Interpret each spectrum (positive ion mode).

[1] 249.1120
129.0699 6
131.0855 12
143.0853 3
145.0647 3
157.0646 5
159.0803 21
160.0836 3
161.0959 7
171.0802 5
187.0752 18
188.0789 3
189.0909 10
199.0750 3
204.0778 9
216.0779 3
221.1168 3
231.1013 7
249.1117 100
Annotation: Ion formula C14H17O4+; adduct and structure open. Estimated probability 1.00. Retention 2.4 min.
Fragment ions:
  129.0699 C10H9+
  131.0855 C10H11+
  143.0853 C11H11+
  145.0647 C10H9O+
  157.0646 C11H9O+ (C3H8O3 lost)
  159.0803 C11H11O+ (C3H6O3 lost)
  161.0959 C11H13O+ (C3H4O3 lost)
  171.0802 C12H11O+ (C2H6O3 lost)
  187.0752 C12H11O2+ (C2H6O2 lost)
  189.0909 C12H13O2+ (C2H4O2 lost)
  199.0750 C13H11O2+ (CH6O2 lost)
  204.0778 C12H12O3+•
  216.0779 C13H12O3+•
  221.1168 C13H17O3+ (CO lost)
  231.1013 C14H15O3+ (H2O lost)
  249.1117 precursor

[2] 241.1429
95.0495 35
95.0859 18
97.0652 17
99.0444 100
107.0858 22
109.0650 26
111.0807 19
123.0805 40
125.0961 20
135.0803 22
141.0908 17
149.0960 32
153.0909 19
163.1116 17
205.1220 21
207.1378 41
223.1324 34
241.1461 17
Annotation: Ion formula C13H21O4+; adduct and structure open. Estimated probability 0.98. Retention 2.1 min.
Fragment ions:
  95.0495 C6H7O+
  95.0859 C7H11+
  97.0652 C6H9O+
  99.0444 C5H7O2+
  107.0858 C8H11+
  109.0650 C7H9O+
  111.0807 C7H11O+
  141.0908 C8H13O2+
  149.0960 C10H13O+ (C3H8O3 lost)
  153.0909 C9H13O2+ (C4H8O2 lost)
  163.1116 C11H15O+ (C2H6O3 lost)
  205.1220 C13H17O2+ (2 H2O lost)
  223.1324 C13H19O3+ (H2O lost)
  241.1461 precursor

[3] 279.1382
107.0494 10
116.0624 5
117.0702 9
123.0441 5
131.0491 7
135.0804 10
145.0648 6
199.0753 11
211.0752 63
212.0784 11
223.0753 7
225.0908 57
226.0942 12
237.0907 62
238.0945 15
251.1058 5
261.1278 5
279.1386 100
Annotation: Ion formula C19H19O2+; adduct and structure open. Estimated probability 0.99. Retention 2.3 min.
Fragment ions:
  107.0494 C7H7O+
  117.0702 C9H9+
  123.0441 C7H7O2+
  131.0491 C9H7O+
  145.0648 C10H9O+
  199.0753 C13H11O2+ (C6H8 lost)
  211.0752 C14H11O2+ (C5H8 lost)
  223.0753 C15H11O2+ (C4H8 lost)
  225.0908 C15H13O2+ (C4H6 lost)
  237.0907 C16H13O2+ (C3H6 lost)
  251.1058 C17H15O2+ (C2H4 lost)
  261.1278 C19H17O+ (H2O lost)
  279.1386 precursor

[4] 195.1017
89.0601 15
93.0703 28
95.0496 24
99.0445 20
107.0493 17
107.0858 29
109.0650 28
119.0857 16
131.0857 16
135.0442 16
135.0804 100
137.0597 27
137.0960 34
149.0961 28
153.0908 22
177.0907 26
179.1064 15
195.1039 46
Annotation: Ion formula C11H15O3+; adduct and structure open. Estimated probability 1.00. Retention 2.1 min.
Fragment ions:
  93.0703 C7H9+
  95.0496 C6H7O+
  99.0445 C5H7O2+ (C6H8O lost)
  107.0493 C7H7O+ (C4H8O2 lost)
  107.0858 C8H11+ (C3H4O3 lost)
  109.0650 C7H9O+ (C4H6O2 lost)
  119.0857 C9H11+ (C2H4O3 lost)
  131.0857 C10H11+ (CH2O2 + H2O lost)
  135.0442 C8H7O2+ (C3H8O lost)
  137.0597 C8H9O2+ (C3H6O lost)
  137.0960 C9H13O+ (C2H2O2 lost)
  149.0961 C10H13O+ (CH2O2 lost)
  153.0908 C9H13O2+ (C2H2O lost)
  177.0907 C11H13O2+ (H2O lost)
  195.1039 precursor

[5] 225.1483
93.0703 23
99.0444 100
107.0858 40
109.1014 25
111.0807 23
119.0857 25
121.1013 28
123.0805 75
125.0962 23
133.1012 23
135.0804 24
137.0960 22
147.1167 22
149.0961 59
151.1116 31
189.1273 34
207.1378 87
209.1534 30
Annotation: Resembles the [M+H]+ spectrum of 7-methylidene-10-oxo-4-propan-2-ylundec-5-enoic acid (C=C(C=CC(CCC(=O)O)C(C)C)CCC(C)=O, m/z 253.1798); the precursor differs by -C2H4. That gives C13H20O3 ([M+H]+). The link is tentative. Retention 2.3 min.
Fragment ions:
  93.0703 C7H9+
  99.0444 C5H7O2+
  107.0858 C8H11+
  109.1014 C8H13+
  111.0807 C7H11O+
  119.0857 C9H11+
  133.1012 C10H13+ (C3H8O3 lost)
  137.0960 C9H13O+ (C4H8O2 lost)
  147.1167 C11H15+ (C2H6O3 lost)
  149.0961 C10H13O+ (C3H8O2 lost)
  189.1273 C13H17O+ (2 H2O lost)
  207.1378 C13H19O2+ (H2O lost)

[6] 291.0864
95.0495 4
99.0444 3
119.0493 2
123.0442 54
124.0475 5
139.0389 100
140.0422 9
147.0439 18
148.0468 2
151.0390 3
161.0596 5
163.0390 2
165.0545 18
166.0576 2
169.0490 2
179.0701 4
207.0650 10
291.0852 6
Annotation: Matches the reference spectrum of epicatechin. Formula C15H14O6, ion [M+H]+, structure Oc1cc(O)c2c(c1)OC(c1ccc(O)c(O)c1)C(O)C2. Could also be 3`,4,4`,5,7-Pentahydroxyflavan (Oc1cc(O)c2c(c1)OC(c1ccc(O)c(O)c1)CC2O). (Phenylpropanoids and polyketides > Flavonoids). Retention 2.1 min.
Fragment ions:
  95.0495 C6H7O+
  119.0493 C8H7O+
  123.0442 C7H7O2+
  139.0389 C7H7O3+
  147.0439 C9H7O2+
  151.0390 C8H7O3+
  161.0596 C10H9O2+
  163.0390 C9H7O3+
  165.0545 C9H9O3+
  169.0490 C8H9O4+
  179.0701 C10H11O3+
  207.0650 C11H11O4+ (C4H4O2 lost)
  291.0852 precursor

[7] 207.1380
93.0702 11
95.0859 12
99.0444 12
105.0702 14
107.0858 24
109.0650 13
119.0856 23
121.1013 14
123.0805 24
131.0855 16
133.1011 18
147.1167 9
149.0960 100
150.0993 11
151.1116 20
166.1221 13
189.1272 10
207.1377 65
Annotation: Ion formula C13H19O2+; adduct and structure open. Estimated probability 1.00. Retention 2.1 min.
Fragment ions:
  93.0702 C7H9+
  95.0859 C7H11+
  99.0444 C5H7O2+
  105.0702 C8H9+
  107.0858 C8H11+
  109.0650 C7H9O+ (C6H10O lost)
  119.0856 C9H11+ (C4H8O2 lost)
  131.0855 C10H11+ (C3H8O2 lost)
  133.1011 C10H13+ (C3H6O2 lost)
  147.1167 C11H15+ (C2H4O2 lost)
  149.0960 C10H13O+ (C3H6O lost)
  151.1116 C10H15O+ (C3H4O lost)
  189.1272 C13H17O+ (H2O lost)
  207.1377 precursor

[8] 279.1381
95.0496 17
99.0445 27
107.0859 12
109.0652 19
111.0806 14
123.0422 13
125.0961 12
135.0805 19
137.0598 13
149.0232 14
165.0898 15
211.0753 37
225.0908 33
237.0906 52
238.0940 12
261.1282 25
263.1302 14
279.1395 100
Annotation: Ion formula probably C19H19O2+. Estimated probability 0.90. Retention 2.4 min.
Fragment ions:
  95.0496 C6H7O+
  99.0445 C5H7O2+
  107.0859 C8H11+
  109.0652 C7H9O+
  111.0806 C7H11O+
  137.0598 C8H9O2+
  211.0753 C14H11O2+ (C5H8 lost)
  225.0908 C15H13O2+ (C4H6 lost)
  237.0906 C16H13O2+ (C3H6 lost)
  261.1282 C19H17O+ (H2O lost)
  279.1395 precursor

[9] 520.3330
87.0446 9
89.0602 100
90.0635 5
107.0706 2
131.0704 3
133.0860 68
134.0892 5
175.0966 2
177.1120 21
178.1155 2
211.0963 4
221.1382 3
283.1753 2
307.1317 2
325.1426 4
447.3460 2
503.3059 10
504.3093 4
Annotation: Putatively undecaethylene glycol (C22H46O12, [M+NH4]+): OCCOCCOCCOCCOCCOCCOCCOCCOCCOCCOCCO. Class: Organic oxygen compounds / Organooxygen compounds. Retention 2.3 min.
Fragment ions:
  87.0446 C4H7O2+
  89.0602 C4H9O2+ from *CCOCCO
  131.0704 C6H11O3+
  133.0860 C6H13O3+ from *CCOCCOCCO
  175.0966 C8H15O4+
  177.1120 C8H17O4+ from *CCOCCOCCOCCO
  221.1382 C10H21O5+ from *CCOCCOCCOCCOCCO
  503.3059 C22H47O12+ (NH3 lost)

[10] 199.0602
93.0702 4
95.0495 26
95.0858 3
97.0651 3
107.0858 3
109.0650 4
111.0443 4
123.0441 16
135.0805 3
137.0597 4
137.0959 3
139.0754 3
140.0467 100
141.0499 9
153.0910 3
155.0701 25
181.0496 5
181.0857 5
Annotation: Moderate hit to Syringic acid, COc1cc(C(=O)O)cc(OC)c1O; C9H10O5 as [M+H]+. The formula is firmer than the structure. (Benzenoids > Benzene and substituted derivatives). Retention 2.4 min.
Fragment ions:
  95.0495 C6H7O+
  97.0651 C6H9O+
  123.0441 C7H7O2+ (C2H4O3 lost)
  137.0597 C8H9O2+ (CH2O3 lost)
  140.0467 C7H8O3+•
  155.0701 C8H11O3+ (CO2 lost)
  181.0496 C9H9O4+ (H2O lost)

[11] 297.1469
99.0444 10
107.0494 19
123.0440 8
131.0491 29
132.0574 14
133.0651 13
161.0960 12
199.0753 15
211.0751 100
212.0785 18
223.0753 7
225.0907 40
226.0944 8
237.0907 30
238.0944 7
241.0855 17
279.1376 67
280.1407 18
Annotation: Ion C19H21O3+, likely [M+H]+ of C19H20O3; structure open. Estimated probability 0.98. Retention 2.3 min.
Possible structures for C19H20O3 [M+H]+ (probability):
  6% Acerogenin L, O=C1CCCCc2ccc(cc2)Oc2cc(ccc2O)CC1
  4% Oc1ccc2cc1Oc1ccc(cc1)CCC(O)CCC=C2 (in silico)
  90% none of these
Fragment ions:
  99.0444 C5H7O2+
  107.0494 C7H7O+
  123.0440 C7H7O2+
  131.0491 C9H7O+
  132.0574 C9H8O+•
  133.0651 C9H9O+
  161.0960 C11H13O+
  199.0753 C13H11O2+ (C6H10O lost)
  211.0751 C14H11O2+ (C5H10O lost)
  223.0753 C15H11O2+ (C4H10O lost)
  225.0907 C15H13O2+ (C4H8O lost)
  237.0907 C16H13O2+ (C3H8O lost)
  241.0855 C15H13O3+ (C4H8 lost)
  279.1376 C19H19O2+ (H2O lost)

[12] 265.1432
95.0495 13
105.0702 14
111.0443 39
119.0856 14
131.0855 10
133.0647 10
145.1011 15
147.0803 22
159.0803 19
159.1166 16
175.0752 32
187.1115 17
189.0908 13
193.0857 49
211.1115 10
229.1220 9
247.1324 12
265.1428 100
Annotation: Ion formula C15H21O4+; adduct and structure open. Estimated probability 1.00. Retention 2.1 min.
Fragment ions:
  95.0495 C6H7O+
  105.0702 C8H9+
  111.0443 C6H7O2+
  119.0856 C9H11+
  131.0855 C10H11+
  133.0647 C9H9O+
  145.1011 C11H13+
  147.0803 C10H11O+
  159.0803 C11H11O+
  159.1166 C12H15+
  175.0752 C11H11O2+ (C4H10O2 lost)
  187.1115 C13H15O+ (C2H6O3 lost)
  189.0908 C12H13O2+ (C3H8O2 lost)
  193.0857 C11H13O3+ (C4H8O lost)
  211.1115 C15H15O+ (3 H2O lost)
  229.1220 C15H17O2+ (2 H2O lost)
  247.1324 C15H19O3+ (H2O lost)
  265.1428 precursor

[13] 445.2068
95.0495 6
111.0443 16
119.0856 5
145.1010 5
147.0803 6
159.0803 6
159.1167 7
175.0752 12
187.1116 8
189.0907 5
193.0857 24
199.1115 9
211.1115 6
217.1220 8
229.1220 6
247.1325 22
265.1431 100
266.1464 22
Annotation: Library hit: C12(C)COC(C)(CC(OC3OC(CO)C(O)C(O)C3O)C1)C2(O)C=CC(C)=CC(=O)O; C21H32O10; [M+H]+. Stereochemistry is not determined. Belongs to Lipids and lipid-like molecules / Prenol lipids. Retention 2.1 min.
Fragment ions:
  95.0495 C6H7O+
  111.0443 C6H7O2+
  119.0856 C9H11+
  145.1010 C11H13+
  147.0803 C10H11O+
  159.0803 C11H11O+
  159.1167 C12H15+
  175.0752 C11H11O2+
  187.1116 C13H15O+
  189.0907 C12H13O2+
  193.0857 C11H13O3+
  199.1115 C14H15O+
  211.1115 C15H15O+
  217.1220 C14H17O2+
  229.1220 C15H17O2+
  247.1325 C15H19O3+
  265.1431 C15H21O4+

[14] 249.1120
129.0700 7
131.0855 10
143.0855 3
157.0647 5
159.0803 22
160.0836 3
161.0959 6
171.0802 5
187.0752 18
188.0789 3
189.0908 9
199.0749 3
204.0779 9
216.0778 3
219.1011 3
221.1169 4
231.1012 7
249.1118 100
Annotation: Ion formula C14H17O4+; adduct and structure open. May be an in-source fragment. Estimated probability 1.00. Retention 2.3 min.
Fragment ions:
  129.0700 C10H9+
  131.0855 C10H11+
  143.0855 C11H11+
  157.0647 C11H9O+ (C3H8O3 lost)
  159.0803 C11H11O+ (C3H6O3 lost)
  161.0959 C11H13O+ (C3H4O3 lost)
  171.0802 C12H11O+ (C2H6O3 lost)
  187.0752 C12H11O2+ (C2H6O2 lost)
  189.0908 C12H13O2+ (C2H4O2 lost)
  199.0749 C13H11O2+ (CH6O2 lost)
  204.0779 C12H12O3+•
  216.0778 C13H12O3+•
  219.1011 C13H15O3+ (CH2O lost)
  221.1169 C13H17O3+ (CO lost)
  231.1012 C14H15O3+ (H2O lost)
  249.1118 precursor

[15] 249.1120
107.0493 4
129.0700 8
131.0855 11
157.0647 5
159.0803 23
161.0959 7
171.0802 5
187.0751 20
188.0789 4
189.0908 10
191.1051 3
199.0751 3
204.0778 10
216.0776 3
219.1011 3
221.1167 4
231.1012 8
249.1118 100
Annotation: Ion formula C14H17O4+; adduct and structure open. Estimated probability 1.00. Retention 2.2 min.
Fragment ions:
  107.0493 C7H7O+
  129.0700 C10H9+
  131.0855 C10H11+
  157.0647 C11H9O+ (C3H8O3 lost)
  159.0803 C11H11O+ (C3H6O3 lost)
  161.0959 C11H13O+ (C3H4O3 lost)
  171.0802 C12H11O+ (C2H6O3 lost)
  187.0751 C12H11O2+ (C2H6O2 lost)
  189.0908 C12H13O2+ (C2H4O2 lost)
  199.0751 C13H11O2+ (CH6O2 lost)
  204.0778 C12H12O3+•
  216.0776 C13H12O3+•
  219.1011 C13H15O3+ (CH2O lost)
  221.1167 C13H17O3+ (CO lost)
  231.1012 C14H15O3+ (H2O lost)
  249.1118 precursor

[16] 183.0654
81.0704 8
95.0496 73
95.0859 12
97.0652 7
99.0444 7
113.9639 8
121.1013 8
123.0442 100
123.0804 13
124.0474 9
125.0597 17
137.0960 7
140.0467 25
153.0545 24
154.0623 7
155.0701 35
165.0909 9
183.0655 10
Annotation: Ion C9H11O4+, likely [M+H]+ of C9H10O4; structure open. Estimated probability 0.98. Retention 2.2 min.
Possible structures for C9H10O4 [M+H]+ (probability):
  29% Syringaldehyde, COc1cc(C=O)cc(OC)c1O
  3% 5-hydroxy-2,4-dimethoxybenzaldehyde, COc1cc(OC)c(C=O)cc1O
  3% 4-hydroxy-2,5-dimethoxybenzaldehyde, COc1cc(C=O)c(OC)cc1O
  65% none of these
Fragment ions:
  81.0704 C6H9+
  95.0496 C6H7O+ (C3H4O3 lost)
  95.0859 C7H11+ (C2O4 lost)
  97.0652 C6H9O+ (C3H2O3 lost)
  99.0444 C5H7O2+ (C4H4O2 lost)
  123.0442 C7H7O2+ (C2H4O2 lost)
  125.0597 C7H9O2+ (C2H2O2 lost)
  140.0467 C7H8O3+•
  153.0545 C8H9O3+ (CH2O lost)
  155.0701 C8H11O3+ (CO lost)
  183.0655 precursor

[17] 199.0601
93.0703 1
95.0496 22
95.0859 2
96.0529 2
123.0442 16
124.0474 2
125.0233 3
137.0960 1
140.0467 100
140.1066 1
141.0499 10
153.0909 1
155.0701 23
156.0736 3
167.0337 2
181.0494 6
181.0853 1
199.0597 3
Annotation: Syringic acid, C9H10O5, [M+H]+, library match (level 2). SMILES COc1cc(C(=O)O)cc(OC)c1O. (Benzenoids / Benzene and substituted derivatives). Retention 2.5 min.
Fragment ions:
  95.0496 C6H7O+
  123.0442 C7H7O2+ (C2H4O3 lost)
  125.0233 C6H5O3+ (C3H6O2 lost)
  140.0467 C7H8O3+•
  155.0701 C8H11O3+ (CO2 lost)
  167.0337 C8H7O4+ (CH4O lost)
  181.0494 C9H9O4+ (H2O lost)
  199.0597 precursor

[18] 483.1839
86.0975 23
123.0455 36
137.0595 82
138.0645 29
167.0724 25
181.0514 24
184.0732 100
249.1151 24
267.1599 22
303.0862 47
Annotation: Not annotated. Retention 2.2 min.

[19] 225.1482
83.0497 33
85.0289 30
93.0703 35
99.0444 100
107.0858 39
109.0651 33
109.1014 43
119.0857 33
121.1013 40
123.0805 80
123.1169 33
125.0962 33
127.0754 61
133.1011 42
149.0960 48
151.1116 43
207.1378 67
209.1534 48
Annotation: Ion C13H21O3+, likely [M+H]+ of C13H20O3; structure open. Estimated probability 0.94. Retention 2.2 min.
Fragment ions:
  83.0497 C5H7O+
  85.0289 C4H5O2+
  93.0703 C7H9+
  99.0444 C5H7O2+
  107.0858 C8H11+
  109.0651 C7H9O+
  109.1014 C8H13+
  119.0857 C9H11+
  123.1169 C9H15+
  127.0754 C7H11O2+ (C6H10O lost)
  133.1011 C10H13+ (C3H8O3 lost)
  149.0960 C10H13O+ (C3H8O2 lost)
  151.1116 C10H15O+ (C3H6O2 lost)
  207.1378 C13H19O2+ (H2O lost)

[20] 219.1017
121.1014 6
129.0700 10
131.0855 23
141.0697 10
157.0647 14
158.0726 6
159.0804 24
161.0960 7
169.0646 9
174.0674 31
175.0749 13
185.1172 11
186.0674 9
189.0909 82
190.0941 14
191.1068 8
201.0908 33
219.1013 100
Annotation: Ion formula C13H15O3+; adduct and structure open. Estimated probability 1.00. Retention 2.2 min.
Fragment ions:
  129.0700 C10H9+ (C3H6O3 lost)
  131.0855 C10H11+ (C3H4O3 lost)
  141.0697 C11H9+ (C2H6O3 lost)
  157.0647 C11H9O+ (C2H6O2 lost)
  159.0804 C11H11O+ (C2H4O2 lost)
  161.0960 C11H13O+ (C2H2O2 lost)
  169.0646 C12H9O+ (CH6O2 lost)
  174.0674 C11H10O2+•
  175.0749 C11H11O2+ (C2H4O lost)
  186.0674 C12H10O2+•
  189.0909 C12H13O2+ (CH2O lost)
  191.1068 C12H15O2+ (CO lost)
  201.0908 C13H13O2+ (H2O lost)
  219.1013 precursor

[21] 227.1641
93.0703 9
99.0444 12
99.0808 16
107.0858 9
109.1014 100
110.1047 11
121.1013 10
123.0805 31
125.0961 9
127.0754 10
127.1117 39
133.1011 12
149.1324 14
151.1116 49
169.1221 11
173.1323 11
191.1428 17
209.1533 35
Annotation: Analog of 7-methylidene-10-oxo-4-propan-2-ylundec-5-enoic acid (C=C(C=CC(CCC(=O)O)C(C)C)CCC(C)=O); mass difference -26.0157, -C2H2. Formula C13H22O3, [M+H]+. Treat the relationship as a lead only. Retention 2.5 min.
Fragment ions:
  93.0703 C7H9+
  99.0444 C5H7O2+
  107.0858 C8H11+
  109.1014 C8H13+
  127.0754 C7H11O2+
  127.1117 C8H15O+
  133.1011 C10H13+ (C3H10O3 lost)
  149.1324 C11H17+ (C2H6O3 lost)
  151.1116 C10H15O+ (C3H8O2 lost)
  169.1221 C10H17O2+ (C3H6O lost)
  173.1323 C13H17+ (3 H2O lost)
  191.1428 C13H19O+ (2 H2O lost)
  209.1533 C13H21O2+ (H2O lost)

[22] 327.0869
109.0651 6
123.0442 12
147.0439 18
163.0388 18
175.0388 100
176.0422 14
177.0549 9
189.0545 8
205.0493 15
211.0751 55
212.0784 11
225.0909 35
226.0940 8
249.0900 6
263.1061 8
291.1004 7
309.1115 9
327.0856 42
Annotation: Ion formula C18H15O6+; adduct and structure open. Estimated probability 0.99. Retention 2.4 min.
Fragment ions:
  109.0651 C7H9O+
  123.0442 C7H7O2+
  147.0439 C9H7O2+
  163.0388 C9H7O3+
  175.0388 C10H7O3+
  177.0549 C10H9O3+
  189.0545 C11H9O3+
  205.0493 C11H9O4+
  211.0751 C14H11O2+
  225.0909 C15H13O2+
  327.0856 precursor

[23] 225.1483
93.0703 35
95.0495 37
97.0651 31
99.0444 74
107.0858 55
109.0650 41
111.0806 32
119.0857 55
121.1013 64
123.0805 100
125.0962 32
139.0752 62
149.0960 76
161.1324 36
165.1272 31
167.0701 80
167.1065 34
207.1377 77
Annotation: Ion formula C13H21O3+; adduct and structure open. Estimated probability 1.00. Retention 2.1 min.
Fragment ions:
  93.0703 C7H9+
  95.0495 C6H7O+
  97.0651 C6H9O+
  99.0444 C5H7O2+
  107.0858 C8H11+
  109.0650 C7H9O+
  111.0806 C7H11O+
  119.0857 C9H11+
  139.0752 C8H11O2+ (C5H10O lost)
  149.0960 C10H13O+ (C3H8O2 lost)
  161.1324 C12H17+ (CH2O2 + H2O lost)
  165.1272 C11H17O+ (C2H4O2 lost)
  167.0701 C9H11O3+ (C4H10 lost)
  167.1065 C10H15O2+ (C3H6O lost)
  207.1377 C13H19O2+ (H2O lost)

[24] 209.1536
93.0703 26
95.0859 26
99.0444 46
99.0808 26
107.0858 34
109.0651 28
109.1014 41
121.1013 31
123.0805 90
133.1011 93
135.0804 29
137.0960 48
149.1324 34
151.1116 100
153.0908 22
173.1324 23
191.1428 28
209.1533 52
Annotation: Ion formula C13H21O2+; adduct and structure open. Estimated probability 1.00. Retention 2.5 min.
Fragment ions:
  93.0703 C7H9+
  95.0859 C7H11+
  99.0444 C5H7O2+
  99.0808 C6H11O+
  107.0858 C8H11+
  109.0651 C7H9O+
  109.1014 C8H13+
  133.1011 C10H13+ (C3H8O2 lost)
  137.0960 C9H13O+ (C4H8O lost)
  149.1324 C11H17+ (C2H4O2 lost)
  151.1116 C10H15O+ (C3H6O lost)
  153.0908 C9H13O2+ (C4H8 lost)
  173.1324 C13H17+ (2 H2O lost)
  191.1428 C13H19O+ (H2O lost)
  209.1533 precursor

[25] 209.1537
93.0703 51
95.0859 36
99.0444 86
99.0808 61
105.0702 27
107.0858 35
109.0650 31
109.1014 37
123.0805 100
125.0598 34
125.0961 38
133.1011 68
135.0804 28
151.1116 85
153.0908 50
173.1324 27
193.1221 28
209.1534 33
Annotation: Ion formula C13H21O2+; adduct and structure open. Estimated probability 1.00. Retention 2.4 min.
Fragment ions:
  93.0703 C7H9+
  95.0859 C7H11+
  99.0444 C5H7O2+
  99.0808 C6H11O+
  105.0702 C8H9+
  107.0858 C8H11+
  109.0650 C7H9O+
  109.1014 C8H13+
  125.0598 C7H9O2+ (C6H12 lost)
  133.1011 C10H13+ (C3H8O2 lost)
  151.1116 C10H15O+ (C3H6O lost)
  153.0908 C9H13O2+ (C4H8 lost)
  173.1324 C13H17+ (2 H2O lost)
  193.1221 C12H17O2+ (CH4 lost)
  209.1534 precursor

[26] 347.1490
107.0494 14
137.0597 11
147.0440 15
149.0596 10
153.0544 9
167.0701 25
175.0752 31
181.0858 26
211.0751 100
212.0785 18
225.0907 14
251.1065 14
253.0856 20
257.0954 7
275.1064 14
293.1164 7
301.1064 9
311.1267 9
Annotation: Ion formula C19H23O6+; adduct and structure open. Estimated probability 0.97. Retention 2.1 min.
Fragment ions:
  107.0494 C7H7O+
  137.0597 C8H9O2+
  147.0440 C9H7O2+
  149.0596 C9H9O2+
  153.0544 C8H9O3+
  167.0701 C9H11O3+
  175.0752 C11H11O2+
  181.0858 C10H13O3+
  211.0751 C14H11O2+
  225.0907 C15H13O2+
  251.1065 C17H15O2+ (C2H8O4 lost)
  253.0856 C16H13O3+ (C3H10O3 lost)
  257.0954 C19H13O+ (H10O5 lost)
  275.1064 C19H15O2+ (H8O4 lost)
  293.1164 C19H17O3+ (3 H2O lost)
  301.1064 C17H17O5+ (C2H6O lost)
  311.1267 C19H19O4+ (2 H2O lost)

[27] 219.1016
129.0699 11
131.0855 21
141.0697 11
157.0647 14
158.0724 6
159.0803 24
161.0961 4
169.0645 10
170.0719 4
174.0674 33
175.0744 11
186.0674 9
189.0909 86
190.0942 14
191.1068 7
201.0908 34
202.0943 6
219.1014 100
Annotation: Ion formula C13H15O3+; adduct and structure open. May be an in-source fragment. Estimated probability 1.00. Retention 2.3 min.
Fragment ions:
  129.0699 C10H9+ (C3H6O3 lost)
  131.0855 C10H11+ (C3H4O3 lost)
  141.0697 C11H9+ (C2H6O3 lost)
  157.0647 C11H9O+ (C2H6O2 lost)
  159.0803 C11H11O+ (C2H4O2 lost)
  161.0961 C11H13O+ (C2H2O2 lost)
  169.0645 C12H9O+ (CH6O2 lost)
  174.0674 C11H10O2+•
  186.0674 C12H10O2+•
  189.0909 C12H13O2+ (CH2O lost)
  191.1068 C12H15O2+ (CO lost)
  201.0908 C13H13O2+ (H2O lost)
  219.1014 precursor

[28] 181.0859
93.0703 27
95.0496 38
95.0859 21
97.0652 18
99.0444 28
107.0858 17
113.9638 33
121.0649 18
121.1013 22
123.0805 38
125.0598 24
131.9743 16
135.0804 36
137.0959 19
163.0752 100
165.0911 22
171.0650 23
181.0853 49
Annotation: Ion formula C10H13O3+; adduct and structure open. Estimated probability 1.00. Retention 2.1 min.
Fragment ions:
  93.0703 C7H9+ (C3H4O3 lost)
  95.0496 C6H7O+ (C4H6O2 lost)
  95.0859 C7H11+ (C3H2O3 lost)
  97.0652 C6H9O+ (C4H4O2 lost)
  99.0444 C5H7O2+ (C5H6O lost)
  107.0858 C8H11+ (C2H2O3 lost)
  121.0649 C8H9O+ (C2H4O2 lost)
  125.0598 C7H9O2+ (C3H4O lost)
  137.0959 C9H13O+ (CO2 lost)
  163.0752 C10H11O2+ (H2O lost)
  181.0853 precursor

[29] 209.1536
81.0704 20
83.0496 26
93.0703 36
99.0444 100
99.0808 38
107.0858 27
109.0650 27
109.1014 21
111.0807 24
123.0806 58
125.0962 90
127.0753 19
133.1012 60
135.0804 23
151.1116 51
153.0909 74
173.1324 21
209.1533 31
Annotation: Ion formula C13H21O2+; adduct and structure open. Estimated probability 1.00. Retention 2.3 min.
Fragment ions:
  81.0704 C6H9+
  83.0496 C5H7O+
  93.0703 C7H9+
  99.0444 C5H7O2+
  99.0808 C6H11O+
  107.0858 C8H11+
  109.0650 C7H9O+
  109.1014 C8H13+
  111.0807 C7H11O+ (C6H10O lost)
  127.0753 C7H11O2+ (C6H10 lost)
  133.1012 C10H13+ (C3H8O2 lost)
  151.1116 C10H15O+ (C3H6O lost)
  153.0909 C9H13O2+ (C4H8 lost)
  173.1324 C13H17+ (2 H2O lost)
  209.1533 precursor

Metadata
Source given for the study: environmental samples
Instrument: Q-Exactive
Preparation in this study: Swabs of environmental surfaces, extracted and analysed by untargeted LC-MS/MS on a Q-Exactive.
Material: environmental swab
Setting: human habitat
Title: MS Human Habitat Group 2
